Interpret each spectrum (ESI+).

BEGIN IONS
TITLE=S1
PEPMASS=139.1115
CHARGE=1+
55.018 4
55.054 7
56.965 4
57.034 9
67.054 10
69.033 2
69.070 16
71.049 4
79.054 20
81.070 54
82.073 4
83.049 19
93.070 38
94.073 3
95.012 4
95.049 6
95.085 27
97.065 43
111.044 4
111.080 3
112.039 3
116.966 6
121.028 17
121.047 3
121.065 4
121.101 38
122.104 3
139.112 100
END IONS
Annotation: The ion is C9H15O+. It comes off at 218 s.
Assigned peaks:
  139.112 precursor
  111.080 C7H11O+ loss of C2H4
  97.065 C6H9O+ loss of C3H6
  95.085 C7H11+ loss of C2H4O
  95.049 C6H7O+ loss of C3H8
  93.070 C7H9+ loss of C2H6O
  83.049 C5H7O+ loss of C4H8
  81.070 C6H9+ loss of C3H6O
  79.054 C6H7+ loss of C3H8O
  71.049 C4H7O+ loss of C5H8
  69.070 C5H9+ loss of C4H6O
  69.033 C4H5O+ loss of C5H10
  67.054 C5H7+ loss of C4H8O
  57.034 C3H5O+ loss of C6H10
  55.054 C4H7+ loss of C5H8O
  55.018 C3H3O+ loss of C6H12

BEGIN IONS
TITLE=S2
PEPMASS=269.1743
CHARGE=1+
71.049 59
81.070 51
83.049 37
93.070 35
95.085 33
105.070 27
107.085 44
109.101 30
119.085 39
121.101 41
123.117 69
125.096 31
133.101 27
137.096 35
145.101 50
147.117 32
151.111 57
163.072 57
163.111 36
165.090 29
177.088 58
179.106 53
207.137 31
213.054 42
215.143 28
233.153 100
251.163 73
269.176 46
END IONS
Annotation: The ion is C15H25O4+. It comes off at 214 s.
Assigned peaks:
  269.176 precursor
  251.163 C15H23O3+ loss of H2O
  233.153 C15H21O2+ loss of 2 H2O
  215.143 C15H19O+ loss of 3 H2O
  207.137 C13H19O2+ loss of C2H6O2
  179.106 C11H15O2+ loss of C4H10O2
  165.090 C10H13O2+ loss of C5H12O2
  163.111 C11H15O+ loss of C4H10O3
  151.111 C10H15O+ loss of C5H10O3
  147.117 C11H15+ loss of C4H10O4
  145.101 C11H13+ loss of C4H12O4
  137.096 C9H13O+ loss of C6H12O3
  133.101 C10H13+ loss of C5H12O4
  125.096 C8H13O+ loss of C7H12O3
  123.117 C9H15+ loss of C6H10O4
  119.085 C9H11+ loss of C6H14O4
  109.101 C8H13+ loss of C7H12O4
  107.085 C8H11+ loss of C7H14O4
  105.070 C8H9+ loss of C7H16O4
  95.085 C7H11+ loss of C8H14O4
  93.070 C7H9+ loss of C8H16O4
  83.049 C5H7O+ loss of C10H18O3
  81.070 C6H9+ loss of C9H16O4
  71.049 C4H7O+ loss of C11H18O3

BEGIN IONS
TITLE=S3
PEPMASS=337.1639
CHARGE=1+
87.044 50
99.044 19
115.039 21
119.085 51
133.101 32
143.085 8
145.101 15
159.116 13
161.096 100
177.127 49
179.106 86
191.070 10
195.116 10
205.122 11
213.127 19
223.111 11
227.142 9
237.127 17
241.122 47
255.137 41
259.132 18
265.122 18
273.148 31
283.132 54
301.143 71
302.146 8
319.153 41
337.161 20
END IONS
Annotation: Likely formula C18H24O6 ([M+H]+, ion C18H25O6+). It comes off at 215 s.
Assigned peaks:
  337.161 precursor
  319.153 C18H23O5+ loss of H2O
  301.143 C18H21O4+ loss of 2 H2O
  283.132 C18H19O3+ loss of 3 H2O
  273.148 C17H21O3+ loss of CH2O2 + H2O
  265.122 C18H17O2+ loss of H8O4
  259.132 C16H19O3+ loss of C2H6O3
  255.137 C17H19O2+ loss of CH6O4
  241.122 C16H17O2+ loss of C2H8O4
  237.127 C17H17O+ loss of CH8O5
  227.142 C16H19O+ loss of C2H6O5
  223.111 C16H15O+ loss of C2H10O5
  213.127 C15H17O+ loss of C3H8O5
  205.122 C13H17O2+ loss of C5H8O4
  195.116 C15H15+ loss of C3H10O6
  191.070 C11H11O3+ loss of C7H14O3
  179.106 C11H15O2+ loss of C7H10O4
  177.127 C12H17O+ loss of C6H8O5
  161.096 C11H13O+ loss of C7H12O5
  159.116 C12H15+ loss of C6H10O6
  145.101 C11H13+ loss of C7H12O6
  143.085 C11H11+ loss of C7H14O6
  133.101 C10H13+
  119.085 C9H11+
  115.039 C5H7O3+
  99.044 C5H7O2+
  87.044 C4H7O2+

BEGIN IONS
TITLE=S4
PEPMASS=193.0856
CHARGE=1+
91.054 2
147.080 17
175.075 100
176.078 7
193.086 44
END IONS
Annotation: Likely formula C11H12O3 ([M+H]+, ion C11H13O3+). It comes off at 214 s.
Assigned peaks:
  193.086 precursor
  175.075 C11H11O2+ loss of H2O
  147.080 C10H11O+ loss of CH2O2
Possible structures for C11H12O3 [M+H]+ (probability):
  5-Methylmellein, Cc1ccc(O)c2c1CC(C)OC2=O (13%)
  8-methoxy-3-methyl-3,4-dihydro-1H-2-benzopyran-1-one, COc1cccc2c1C(=O)OC(C)C2 (13%)
  8-hydroxy-3,7-dimethyl-3,4-dihydroisochromen-1-one, Cc1ccc2c(c1O)C(=O)OC(C)C2 (5%)
  8-hydroxy-3,6-dimethyl-3,4-dihydroisochromen-1-one, Cc1cc(O)c2c(c1)CC(C)OC2=O (5%)
  other (64%)

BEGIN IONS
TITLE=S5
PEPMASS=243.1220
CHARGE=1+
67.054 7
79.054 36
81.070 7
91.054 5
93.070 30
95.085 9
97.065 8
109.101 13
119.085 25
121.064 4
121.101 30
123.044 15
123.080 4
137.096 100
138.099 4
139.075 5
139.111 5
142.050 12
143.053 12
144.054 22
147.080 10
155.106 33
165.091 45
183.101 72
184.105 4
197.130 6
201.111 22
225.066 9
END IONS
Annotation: The ion is C12H19O5+. It comes off at 220 s.
Assigned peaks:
  201.111 C10H17O4+ loss of C2H2O
  183.101 C10H15O3+ loss of C2H4O2
  165.091 C10H13O2+ loss of C2H6O3
  155.106 C9H15O2+ loss of C3H4O3
  147.080 C10H11O+ loss of C2H8O4
  139.111 C9H15O+ loss of C3H4O4
  139.075 C8H11O2+ loss of C4H8O3
  137.096 C9H13O+ loss of C3H6O4
  123.080 C8H11O+ loss of C4H8O4
  123.044 C7H7O2+ loss of C5H12O3
  119.085 C9H11+ loss of C3H8O5
  109.101 C8H13+ loss of C4H6O5
  97.065 C6H9O+ loss of C6H10O4
  95.085 C7H11+ loss of C5H8O5
  93.070 C7H9+ loss of C5H10O5
  91.054 C7H7+ loss of C5H12O5
  81.070 C6H9+ loss of C6H10O5
  79.054 C6H7+ loss of C6H12O5
  67.054 C5H7+ loss of C7H12O5

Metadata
Sample origin: Alternaria
MS platform: Q Exactive
This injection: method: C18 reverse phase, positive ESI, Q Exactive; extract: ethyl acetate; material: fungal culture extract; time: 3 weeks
Data set: Chemical and Genetic Fungal Diversity
Repository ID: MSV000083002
